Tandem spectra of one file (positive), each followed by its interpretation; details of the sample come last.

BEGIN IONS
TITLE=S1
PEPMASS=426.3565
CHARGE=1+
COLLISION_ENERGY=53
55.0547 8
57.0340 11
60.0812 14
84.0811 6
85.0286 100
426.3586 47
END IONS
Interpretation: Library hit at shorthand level: CAR 18:1 | C25H47NO4 | [M+H]+. The chain is known only by its carbons and double bonds. (acylcarnitine). Observed at 5.6 min.
Peaks:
  m/z 55.0547 C4H7+
  m/z 57.0340 C3H5O+
  m/z 60.0812 C3H10N+
  m/z 85.0286 C4H5O2+
  m/z 426.3586 precursor

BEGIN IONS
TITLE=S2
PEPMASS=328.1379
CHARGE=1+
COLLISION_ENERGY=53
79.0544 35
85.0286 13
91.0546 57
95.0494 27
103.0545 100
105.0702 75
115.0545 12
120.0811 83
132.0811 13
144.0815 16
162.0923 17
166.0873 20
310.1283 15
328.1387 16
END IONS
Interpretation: Likely formula C15H21NO7 ([M+H]+, ion C15H22NO7+). Confidence 0.99. Observed at 5.6 min.
Peaks:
  m/z 79.0544 C6H7+
  m/z 85.0286 C4H5O2+
  m/z 91.0546 C7H7+
  m/z 95.0494 C6H7O+
  m/z 103.0545 C8H7+
  m/z 105.0702 C8H9+
  m/z 115.0545 C9H7+
  m/z 120.0811 C8H10N+
  m/z 132.0811 C9H10N+
  m/z 144.0815 C10H10N+
  m/z 162.0923 C10H12NO+
  m/z 166.0873 C9H12NO2+
  m/z 328.1387 precursor
Possible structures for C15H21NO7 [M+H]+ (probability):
  O=CC(NC(Cc1ccccc1)C(=O)O)C(O)C(O)C(O)CO, p=0.13
  O=C(O)C(Cc1ccccc1)NC1OC(CO)C(O)C(O)C1O (in silico), p=0.05
  none of these, p=0.82

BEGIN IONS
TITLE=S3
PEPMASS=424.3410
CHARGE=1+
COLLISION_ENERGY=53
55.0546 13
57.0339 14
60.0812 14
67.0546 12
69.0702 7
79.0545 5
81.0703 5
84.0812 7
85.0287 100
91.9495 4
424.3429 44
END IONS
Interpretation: Composition C25H46NO4+; not identified further. Confidence 1.00. Observed at 5.7 min.
Peaks:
  m/z 55.0546 C4H7+
  m/z 57.0339 C3H5O+
  m/z 60.0812 C3H10N+
  m/z 67.0546 C5H7+
  m/z 69.0702 C5H9+
  m/z 79.0545 C6H7+
  m/z 81.0703 C6H9+
  m/z 84.0812 C5H10N+
  m/z 85.0287 C4H5O2+
  m/z 424.3429 precursor

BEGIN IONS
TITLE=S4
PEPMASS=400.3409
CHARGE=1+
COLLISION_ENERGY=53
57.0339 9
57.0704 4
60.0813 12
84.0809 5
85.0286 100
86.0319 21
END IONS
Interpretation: Composition C23H46NO4+; not identified further. Class: Fatty Acyls. Confidence 1.00. Observed at 5.8 min.
Peaks:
  m/z 57.0339 C3H5O+
  m/z 57.0704 C4H9+
  m/z 60.0813 C3H10N+
  m/z 84.0809 C5H10N+
  m/z 85.0286 C4H5O2+

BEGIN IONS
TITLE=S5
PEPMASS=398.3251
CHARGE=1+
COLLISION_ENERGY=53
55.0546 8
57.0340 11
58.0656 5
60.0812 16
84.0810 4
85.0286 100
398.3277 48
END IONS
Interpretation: Composition C23H44NO4+; not identified further. Class: Fatty Acyls. Confidence 1.00. Observed at 5.8 min.
Peaks:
  m/z 55.0546 C4H7+
  m/z 57.0340 C3H5O+
  m/z 58.0656 C3H8N+
  m/z 60.0812 C3H10N+
  m/z 84.0810 C5H10N+
  m/z 85.0286 C4H5O2+
  m/z 398.3277 precursor

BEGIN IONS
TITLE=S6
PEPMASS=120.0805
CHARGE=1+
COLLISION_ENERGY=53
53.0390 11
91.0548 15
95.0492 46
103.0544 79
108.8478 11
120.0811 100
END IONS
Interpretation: Composition C8H10N+; not identified further. Confidence 1.00. Observed at 5.8 min.
Peaks:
  m/z 53.0390 C4H5+ (loss of C4H5N)
  m/z 91.0548 C7H7+ (loss of CH3N)
  m/z 103.0544 C8H7+ (loss of NH3)
  m/z 120.0811 precursor

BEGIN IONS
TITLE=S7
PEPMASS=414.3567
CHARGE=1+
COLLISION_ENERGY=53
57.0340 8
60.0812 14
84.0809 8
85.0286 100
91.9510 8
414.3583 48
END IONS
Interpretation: Composition C24H48NO4+; not identified further. Class: Fatty Acyls. Confidence 1.00. Observed at 5.9 min.
Peaks:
  m/z 57.0340 C3H5O+
  m/z 60.0812 C3H10N+
  m/z 84.0809 C5H10N+
  m/z 85.0286 C4H5O2+
  m/z 414.3583 precursor

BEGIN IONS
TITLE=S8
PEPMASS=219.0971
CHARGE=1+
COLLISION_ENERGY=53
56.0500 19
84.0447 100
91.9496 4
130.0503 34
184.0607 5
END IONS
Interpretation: Likely formula C8H14N2O5 ([M+H]+, ion C8H15N2O5+). Class: Carboxylic acids and derivatives. Confidence 0.99. Observed at 6.0 min.
Peaks:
  m/z 56.0500 C3H6N+
  m/z 84.0447 C4H6NO+
  m/z 130.0503 C5H8NO3+ (loss of C3H7NO2)
  m/z 184.0607 C8H10NO4+ (loss of H2O + NH3)
Possible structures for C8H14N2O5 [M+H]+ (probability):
  Alanine glutamate, CC(N)C(=O)NC(CCC(=O)O)C(=O)O, p=0.30
  CC(NC(=O)CCC(N)C(=O)O)C(=O)O, p=0.13
  N-lactoylglutamine, CC(O)C(=O)NC(CCC(N)=O)C(=O)O, p=0.06
  none of these, p=0.51

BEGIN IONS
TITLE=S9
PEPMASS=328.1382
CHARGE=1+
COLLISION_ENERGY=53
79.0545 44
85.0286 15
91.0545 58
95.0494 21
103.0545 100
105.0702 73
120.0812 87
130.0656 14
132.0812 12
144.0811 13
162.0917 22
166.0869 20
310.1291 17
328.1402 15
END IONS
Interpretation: Likely formula C15H21NO7 ([M+H]+, ion C15H22NO7+). Confidence 0.99. Observed at 6.0 min.
Peaks:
  m/z 79.0545 C6H7+
  m/z 85.0286 C4H5O2+
  m/z 91.0545 C7H7+
  m/z 95.0494 C6H7O+
  m/z 103.0545 C8H7+
  m/z 105.0702 C8H9+
  m/z 120.0812 C8H10N+
  m/z 130.0656 C9H8N+
  m/z 132.0812 C9H10N+
  m/z 144.0811 C10H10N+
  m/z 162.0917 C10H12NO+
  m/z 166.0869 C9H12NO2+
  m/z 310.1291 C15H20NO6+ (loss of H2O)
  m/z 328.1402 precursor
Possible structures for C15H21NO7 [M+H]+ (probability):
  O=CC(NC(Cc1ccccc1)C(=O)O)C(O)C(O)C(O)CO, p=0.13
  O=C(O)C(Cc1ccccc1)NC1OC(CO)C(O)C(O)C1O (in silico), p=0.05
  none of these, p=0.82

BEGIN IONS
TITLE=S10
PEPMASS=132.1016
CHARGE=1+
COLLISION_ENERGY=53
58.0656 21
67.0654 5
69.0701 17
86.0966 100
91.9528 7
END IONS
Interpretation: Likely formula C6H13NO2 ([M+H]+, ion C6H14NO2+). Confidence 0.99. Observed at 6.0 min.
Peaks:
  m/z 58.0656 C3H8N+ (loss of C3H6O2)
  m/z 69.0701 C5H9+ (loss of CH5NO2)
  m/z 86.0966 C5H12N+ (loss of CH2O2)
Possible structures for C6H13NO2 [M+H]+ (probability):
  Isoleucine, CCC(C)C(N)C(=O)O, p=0.18
  none of these, p=0.82

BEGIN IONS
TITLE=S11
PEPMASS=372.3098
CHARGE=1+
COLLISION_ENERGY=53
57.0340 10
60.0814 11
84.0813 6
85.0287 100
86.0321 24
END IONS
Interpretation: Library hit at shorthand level: CAR 14:0 | C21H41NO4 | [M+H]+. Branching and the place of the chain on the backbone are not determined. Belongs to acylcarnitine. Observed at 6.0 min.
Peaks:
  m/z 57.0340 C3H5O+
  m/z 60.0814 C3H10N+
  m/z 85.0287 C4H5O2+

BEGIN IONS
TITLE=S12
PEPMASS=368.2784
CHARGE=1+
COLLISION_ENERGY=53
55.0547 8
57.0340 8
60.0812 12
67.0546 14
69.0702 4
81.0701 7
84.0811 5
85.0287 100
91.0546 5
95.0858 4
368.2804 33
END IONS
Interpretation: Composition C21H38NO4+; not identified further. Class: Fatty Acyls. Confidence 1.00. Observed at 6.0 min.
Peaks:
  m/z 55.0547 C4H7+
  m/z 57.0340 C3H5O+
  m/z 60.0812 C3H10N+
  m/z 67.0546 C5H7+
  m/z 69.0702 C5H9+
  m/z 81.0701 C6H9+
  m/z 84.0811 C5H10N+
  m/z 85.0287 C4H5O2+
  m/z 91.0546 C7H7+
  m/z 95.0858 C7H11+
  m/z 368.2804 precursor

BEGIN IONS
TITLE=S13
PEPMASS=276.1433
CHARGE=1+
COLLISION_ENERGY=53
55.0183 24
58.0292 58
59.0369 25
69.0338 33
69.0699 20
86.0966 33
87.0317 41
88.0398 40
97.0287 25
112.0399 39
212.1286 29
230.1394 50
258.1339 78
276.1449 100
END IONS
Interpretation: Composition C12H22NO6+; not identified further. Class: Carboxylic acids and derivatives. Confidence 0.99. Observed at 6.0 min.
Peaks:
  m/z 55.0183 C3H3O+
  m/z 58.0292 C2H4NO+
  m/z 69.0338 C4H5O+
  m/z 69.0699 C5H9+
  m/z 86.0966 C5H12N+
  m/z 88.0398 C3H6NO2+
  m/z 97.0287 C5H5O2+
  m/z 112.0399 C5H6NO2+
  m/z 212.1286 C11H18NO3+ (loss of CH2O2 + H2O)
  m/z 230.1394 C11H20NO4+ (loss of CH2O2)
  m/z 258.1339 C12H20NO5+ (loss of H2O)
  m/z 276.1449 precursor
Possible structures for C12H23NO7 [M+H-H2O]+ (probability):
  CC(C)CC(NC(C=O)C(O)C(O)C(O)CO)C(=O)O, p=0.07
  CCC(C)C(NC(C=O)C(O)C(O)C(O)CO)C(=O)O (in silico), p=0.05
  none of these, p=0.88

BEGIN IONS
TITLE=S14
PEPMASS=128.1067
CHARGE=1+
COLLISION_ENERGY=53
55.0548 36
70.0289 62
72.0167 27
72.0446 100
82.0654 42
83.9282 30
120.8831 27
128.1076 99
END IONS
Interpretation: Composition C7H14NO+; not identified further. Confidence 0.99. Observed at 6.1 min.
Peaks:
  m/z 55.0548 C4H7+ (loss of C3H7NO)
  m/z 70.0289 C3H4NO+ (loss of C4H10)
  m/z 72.0446 C3H6NO+ (loss of C4H8)
  m/z 82.0654 C5H8N+ (loss of C2H6O)
  m/z 128.1076 precursor

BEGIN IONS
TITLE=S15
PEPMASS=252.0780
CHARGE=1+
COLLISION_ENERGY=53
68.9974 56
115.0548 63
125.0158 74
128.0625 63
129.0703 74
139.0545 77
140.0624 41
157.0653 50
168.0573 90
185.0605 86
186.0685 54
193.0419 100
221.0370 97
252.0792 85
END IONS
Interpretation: Likely formula C13H14ClNO2 ([M+H]+, ion C13H15ClNO2+). Confidence 0.95. Observed at 6.1 min.
Peaks:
  m/z 68.9974 C3HO2+
  m/z 115.0548 C9H7+
  m/z 125.0158 C7H6Cl+
  m/z 128.0625 C10H8+•
  m/z 129.0703 C10H9+
  m/z 139.0545 C11H7+
  m/z 140.0624 C11H8+•
  m/z 157.0653 C11H9O+ (loss of C2H6ClNO)
  m/z 168.0573 C9H11ClN+ (loss of C4H4O2)
  m/z 185.0605 C9H12ClNO+•
  m/z 186.0685 C9H13ClNO+ (loss of C4H2O)
  m/z 193.0419 C11H10ClO+ (loss of C2H5NO)
  m/z 221.0370 C12H10ClO2+ (loss of CH5N)
  m/z 252.0792 precursor

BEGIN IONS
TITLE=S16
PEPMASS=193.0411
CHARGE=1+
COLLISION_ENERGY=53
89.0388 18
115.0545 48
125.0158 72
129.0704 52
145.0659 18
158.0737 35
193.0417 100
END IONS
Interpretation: Best ion formula, uncertain: C11H10ClO+. Confidence 0.65. Observed at 6.3 min.
Peaks:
  m/z 89.0388 C7H5+
  m/z 115.0545 C9H7+ (loss of C2H3ClO)
  m/z 125.0158 C7H6Cl+ (loss of C4H4O)
  m/z 129.0704 C10H9+ (loss of CHClO)
  m/z 145.0659 C10H9O+ (loss of CHCl)
  m/z 158.0737 C11H10O+•
  m/z 193.0417 precursor

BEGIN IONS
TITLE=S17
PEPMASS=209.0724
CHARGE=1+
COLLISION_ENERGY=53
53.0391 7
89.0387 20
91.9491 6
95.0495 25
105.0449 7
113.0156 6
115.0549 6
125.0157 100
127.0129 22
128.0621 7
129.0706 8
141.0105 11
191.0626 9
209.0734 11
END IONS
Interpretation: Composition C12H14ClO+; not identified further. Confidence 0.97. Observed at 6.3 min.
Peaks:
  m/z 53.0391 C4H5+
  m/z 89.0387 C7H5+
  m/z 95.0495 C6H7O+
  m/z 113.0156 C6H6Cl+ (loss of C6H8O)
  m/z 115.0549 C9H7+ (loss of C3H7ClO)
  m/z 125.0157 C7H6Cl+ (loss of C5H8O)
  m/z 129.0706 C10H9+ (loss of C2H5ClO)
  m/z 141.0105 C7H6ClO+ (loss of C5H8)
  m/z 191.0626 C12H12Cl+ (loss of H2O)
  m/z 209.0734 precursor

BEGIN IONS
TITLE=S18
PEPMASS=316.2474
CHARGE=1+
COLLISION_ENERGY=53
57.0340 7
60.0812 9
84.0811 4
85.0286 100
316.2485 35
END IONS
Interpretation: C17H33NO4, seen as [M+H]+: CAR 10:0. (acylcarnitine). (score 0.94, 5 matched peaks). Observed at 6.3 min.
Peaks:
  m/z 57.0340 C3H5O+
  m/z 60.0812 C3H10N+
  m/z 84.0811 C5H10N+
  m/z 85.0286 C4H5O2+
  m/z 316.2485 precursor

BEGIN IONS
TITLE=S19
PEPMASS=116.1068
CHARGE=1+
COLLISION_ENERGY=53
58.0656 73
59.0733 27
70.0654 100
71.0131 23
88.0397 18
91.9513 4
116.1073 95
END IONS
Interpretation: Composition C6H14NO+; not identified further. Confidence 1.00. Observed at 6.4 min.
Peaks:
  m/z 58.0656 C3H8N+ (loss of C3H6O)
  m/z 70.0654 C4H8N+ (loss of C2H6O)
  m/z 116.1073 precursor

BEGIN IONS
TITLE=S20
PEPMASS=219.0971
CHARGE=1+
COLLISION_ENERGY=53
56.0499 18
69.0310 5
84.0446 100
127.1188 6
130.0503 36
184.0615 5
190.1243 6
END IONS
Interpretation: Likely formula C8H14N2O5 ([M+H]+, ion C8H15N2O5+). Class: Carboxylic acids and derivatives. Confidence 0.99. Observed at 6.4 min.
Peaks:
  m/z 56.0499 C3H6N+
  m/z 84.0446 C4H6NO+
  m/z 130.0503 C5H8NO3+ (loss of C3H7NO2)
  m/z 184.0615 C8H10NO4+ (loss of H2O + NH3)
Possible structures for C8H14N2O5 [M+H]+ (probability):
  Alanine glutamate, CC(N)C(=O)NC(CCC(=O)O)C(=O)O, p=0.30
  CC(NC(=O)CCC(N)C(=O)O)C(=O)O, p=0.13
  N-lactoylglutamine, CC(O)C(=O)NC(CCC(N)=O)C(=O)O, p=0.06
  none of these, p=0.51

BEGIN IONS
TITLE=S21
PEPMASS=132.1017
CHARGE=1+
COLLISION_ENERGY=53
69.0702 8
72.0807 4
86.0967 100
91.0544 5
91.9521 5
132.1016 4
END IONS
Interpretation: Composition C6H14NO2+; not identified further. Class: Carboxylic acids and derivatives. Confidence 1.00. Observed at 6.4 min.
Peaks:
  m/z 69.0702 C5H9+ (loss of CH5NO2)
  m/z 72.0807 C4H10N+ (loss of C2H4O2)
  m/z 86.0967 C5H12N+ (loss of CH2O2)
  m/z 132.1016 precursor

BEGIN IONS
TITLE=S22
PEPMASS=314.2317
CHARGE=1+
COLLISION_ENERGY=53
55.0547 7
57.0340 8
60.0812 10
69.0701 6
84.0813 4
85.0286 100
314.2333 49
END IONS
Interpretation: Composition C17H32NO4+; not identified further. Class: Fatty Acyls. Confidence 1.00. Observed at 6.4 min.
Peaks:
  m/z 55.0547 C4H7+
  m/z 57.0340 C3H5O+
  m/z 60.0812 C3H10N+
  m/z 69.0701 C5H9+
  m/z 84.0813 C5H10N+
  m/z 85.0286 C4H5O2+
  m/z 314.2333 precursor

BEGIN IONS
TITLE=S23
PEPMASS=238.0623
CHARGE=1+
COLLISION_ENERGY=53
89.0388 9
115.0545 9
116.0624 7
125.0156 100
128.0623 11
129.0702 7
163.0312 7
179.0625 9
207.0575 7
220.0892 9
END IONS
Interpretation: Composition C12H13ClNO2+; not identified further. Class: Benzene and substituted derivatives. Confidence 0.95. Observed at 6.5 min.
Peaks:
  m/z 89.0388 C7H5+
  m/z 115.0545 C9H7+
  m/z 125.0156 C7H6Cl+
  m/z 128.0623 C10H8+•
  m/z 129.0702 C10H9+
  m/z 163.0312 C10H8Cl+ (loss of C2H5NO2)
  m/z 179.0625 C11H12Cl+ (loss of CHNO2)

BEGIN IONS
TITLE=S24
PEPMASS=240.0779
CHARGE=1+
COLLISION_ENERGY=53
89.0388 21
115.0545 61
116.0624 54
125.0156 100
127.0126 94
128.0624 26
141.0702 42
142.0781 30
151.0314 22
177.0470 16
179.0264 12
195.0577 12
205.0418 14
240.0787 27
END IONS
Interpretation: Composition C12H15ClNO2+; not identified further. Class: Benzene and substituted derivatives. Confidence 1.00. Observed at 6.6 min.
Peaks:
  m/z 89.0388 C7H5+
  m/z 115.0545 C9H7+
  m/z 116.0624 C9H8+•
  m/z 125.0156 C7H6Cl+
  m/z 128.0624 C10H8+•
  m/z 141.0702 C11H9+ (loss of CH6ClNO2)
  m/z 142.0781 C11H10+•
  m/z 151.0314 C9H8Cl+ (loss of C3H7NO2)
  m/z 177.0470 C11H10Cl+ (loss of CH5NO2)
  m/z 179.0264 C10H8ClO+ (loss of C2H7NO)
  m/z 195.0577 C11H12ClO+ (loss of CH3NO)
  m/z 205.0418 C12H10ClO+ (loss of H2O + NH3)
  m/z 240.0787 precursor

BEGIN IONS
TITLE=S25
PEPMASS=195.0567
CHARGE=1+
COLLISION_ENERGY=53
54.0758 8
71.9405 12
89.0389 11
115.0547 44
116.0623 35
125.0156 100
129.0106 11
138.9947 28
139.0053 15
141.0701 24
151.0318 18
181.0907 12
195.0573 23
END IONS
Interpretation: Composition C11H12ClO+; not identified further. Confidence 0.99. Observed at 6.6 min.
Peaks:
  m/z 89.0389 C7H5+
  m/z 115.0547 C9H7+ (loss of C2H5ClO)
  m/z 116.0623 C9H8+•
  m/z 125.0156 C7H6Cl+ (loss of C4H6O)
  m/z 129.0106 C6H6ClO+ (loss of C5H6)
  m/z 138.9947 C7H4ClO+ (loss of C4H8)
  m/z 141.0701 C11H9+ (loss of H3ClO)
  m/z 151.0318 C9H8Cl+ (loss of C2H4O)
  m/z 195.0573 precursor

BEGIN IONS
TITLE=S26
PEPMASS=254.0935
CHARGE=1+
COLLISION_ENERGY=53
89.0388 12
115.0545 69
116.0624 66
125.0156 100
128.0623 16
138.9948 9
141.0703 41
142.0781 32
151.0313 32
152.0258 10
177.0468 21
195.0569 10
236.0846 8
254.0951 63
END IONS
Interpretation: Likely formula C13H16ClNO2 ([M+H]+, ion C13H17ClNO2+). Confidence 0.97. Observed at 6.6 min.
Peaks:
  m/z 89.0388 C7H5+
  m/z 115.0545 C9H7+
  m/z 116.0624 C9H8+•
  m/z 125.0156 C7H6Cl+
  m/z 128.0623 C10H8+•
  m/z 138.9948 C7H4ClO+
  m/z 141.0703 C11H9+
  m/z 142.0781 C11H10+•
  m/z 151.0313 C9H8Cl+
  m/z 152.0258 C8H7ClN+
  m/z 177.0468 C11H10Cl+ (loss of C2H7NO2)
  m/z 195.0569 C11H12ClO+ (loss of C2H5NO)
  m/z 236.0846 C13H15ClNO+ (loss of H2O)
  m/z 254.0951 precursor
Possible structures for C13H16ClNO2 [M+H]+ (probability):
  Cyclohexanone, 2-(2-chlorophenyl)-6-hydroxy-2-(methylamino), CNC1(c2ccccc2Cl)CCCC(O)C1=O, p=0.48
  CNC1(c2ccccc2Cl)CCC(O)CC1=O, p=0.06
  none of these, p=0.46

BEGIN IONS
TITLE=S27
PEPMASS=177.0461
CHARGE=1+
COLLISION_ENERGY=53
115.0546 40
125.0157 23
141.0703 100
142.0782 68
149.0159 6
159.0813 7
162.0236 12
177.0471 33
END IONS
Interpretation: Composition C11H10Cl+; not identified further. May be an in-source fragment. Confidence 0.99. Observed at 6.6 min.
Peaks:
  m/z 115.0546 C9H7+ (loss of C2H3Cl)
  m/z 125.0157 C7H6Cl+ (loss of C4H4)
  m/z 141.0703 C11H9+ (loss of HCl)
  m/z 142.0782 C11H10+•
  m/z 149.0159 C9H6Cl+ (loss of C2H4)
  m/z 162.0236 C10H7Cl+•
  m/z 177.0471 precursor

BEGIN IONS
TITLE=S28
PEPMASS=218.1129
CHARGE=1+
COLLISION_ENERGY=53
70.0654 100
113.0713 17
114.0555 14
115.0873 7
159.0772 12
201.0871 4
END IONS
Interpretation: [M+H]+ of Acetylcitrulline (C8H15N3O4); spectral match. CC(O)=NC(CCCNC(=N)O)C(=O)O. Belongs to Organic acids and derivatives / Carboxylic acids and derivatives. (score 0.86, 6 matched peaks). Observed at 6.7 min.
Peaks:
  m/z 70.0654 C4H8N+
  m/z 113.0713 C5H9N2O+
  m/z 114.0555 C5H8NO2+
  m/z 115.0873 C5H11N2O+
  m/z 159.0772 C6H11N2O3+ from *C(CCCNC(=N)O)C(=O)O
  m/z 201.0871 C8H13N2O4+ (loss of NH3)

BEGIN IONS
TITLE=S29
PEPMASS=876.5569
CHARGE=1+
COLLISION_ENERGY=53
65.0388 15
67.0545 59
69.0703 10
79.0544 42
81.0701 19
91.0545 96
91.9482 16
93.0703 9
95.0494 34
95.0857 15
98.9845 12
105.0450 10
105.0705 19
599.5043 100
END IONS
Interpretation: [M+NH4]+ of PI 36:4, C45H79O13P (rule-based lipid annotation). Only the total of carbons and double bonds is known. Observed at 7.0 min.
Peaks:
  m/z 65.0388 C5H5+
  m/z 67.0545 C5H7+
  m/z 69.0703 C5H9+
  m/z 79.0544 C6H7+
  m/z 81.0701 C6H9+
  m/z 91.0545 C7H7+
  m/z 93.0703 C7H9+
  m/z 95.0494 C6H7O+
  m/z 95.0857 C7H11+
  m/z 98.9845 H4O4P+
  m/z 105.0705 C8H9+
  m/z 599.5043 C39H67O4+

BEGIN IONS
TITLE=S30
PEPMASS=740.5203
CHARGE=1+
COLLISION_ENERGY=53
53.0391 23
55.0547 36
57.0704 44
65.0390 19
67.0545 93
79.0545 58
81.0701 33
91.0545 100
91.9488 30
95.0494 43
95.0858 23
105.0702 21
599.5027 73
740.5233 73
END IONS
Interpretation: Lipid: PE 36:4 (C41H74NO8P, [M+H]+). Observed at 7.0 min.
Peaks:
  m/z 53.0391 C4H5+
  m/z 55.0547 C4H7+
  m/z 57.0704 C4H9+
  m/z 65.0390 C5H5+
  m/z 67.0545 C5H7+
  m/z 79.0545 C6H7+
  m/z 81.0701 C6H9+
  m/z 91.0545 C7H7+
  m/z 95.0494 C6H7O+
  m/z 95.0858 C7H11+
  m/z 105.0702 C8H9+
  m/z 740.5233 precursor

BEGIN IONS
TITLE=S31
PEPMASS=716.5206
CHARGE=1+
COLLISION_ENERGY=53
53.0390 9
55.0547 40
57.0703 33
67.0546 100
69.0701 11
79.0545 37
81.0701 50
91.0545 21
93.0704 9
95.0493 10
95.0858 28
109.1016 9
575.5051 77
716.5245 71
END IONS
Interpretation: Lipid: PE 34:2 (C39H74NO8P, [M+H]+). Only the total of carbons and double bonds is known. Observed at 7.1 min.
Peaks:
  m/z 53.0390 C4H5+
  m/z 55.0547 C4H7+
  m/z 57.0703 C4H9+
  m/z 67.0546 C5H7+
  m/z 69.0701 C5H9+
  m/z 79.0545 C6H7+
  m/z 81.0701 C6H9+
  m/z 91.0545 C7H7+
  m/z 93.0704 C7H9+
  m/z 95.0493 C6H7O+
  m/z 95.0858 C7H11+
  m/z 109.1016 C8H13+
  m/z 575.5051 C37H67O4+
  m/z 716.5245 precursor

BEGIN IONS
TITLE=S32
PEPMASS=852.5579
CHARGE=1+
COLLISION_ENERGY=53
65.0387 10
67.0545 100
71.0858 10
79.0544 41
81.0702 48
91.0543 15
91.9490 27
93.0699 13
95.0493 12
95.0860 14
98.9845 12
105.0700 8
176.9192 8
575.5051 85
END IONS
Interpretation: [M+NH4]+ of PI 34:2, C43H79O13P (rule-based lipid annotation). Observed at 7.1 min.
Peaks:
  m/z 65.0387 C5H5+
  m/z 67.0545 C5H7+
  m/z 71.0858 C5H11+
  m/z 79.0544 C6H7+
  m/z 81.0702 C6H9+
  m/z 91.0543 C7H7+
  m/z 93.0699 C7H9+
  m/z 95.0493 C6H7O+
  m/z 95.0860 C7H11+
  m/z 98.9845 H4O4P+
  m/z 105.0700 C8H9+
  m/z 575.5051 C37H67O4+

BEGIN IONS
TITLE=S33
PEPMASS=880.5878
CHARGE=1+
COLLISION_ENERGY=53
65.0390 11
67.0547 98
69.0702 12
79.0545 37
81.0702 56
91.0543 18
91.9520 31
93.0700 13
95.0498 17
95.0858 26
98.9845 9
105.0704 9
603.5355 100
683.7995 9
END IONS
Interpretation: Level 3: PI 36:2 | C45H83O13P | [M+NH4]+. Sum composition; the individual chains are not resolved. Observed at 7.1 min.
Peaks:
  m/z 65.0390 C5H5+
  m/z 67.0547 C5H7+
  m/z 69.0702 C5H9+
  m/z 79.0545 C6H7+
  m/z 81.0702 C6H9+
  m/z 91.0543 C7H7+
  m/z 93.0700 C7H9+
  m/z 95.0498 C6H7O+
  m/z 95.0858 C7H11+
  m/z 98.9845 H4O4P+
  m/z 105.0704 C8H9+
  m/z 603.5355 C39H71O4+

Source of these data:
Species: Rattus norvegicus
MS platform: Thermo Q Exactive Orbitrap
Run details: health: chronic social isolation (depression model); treatment: fluoxetine; dose: 15 mg/kg/day; material: serum; time: 3 weeks treatment; chromatography: HILIC; SeQuant ZIC-HILIC (150 x 2.1mm,5um)
Project: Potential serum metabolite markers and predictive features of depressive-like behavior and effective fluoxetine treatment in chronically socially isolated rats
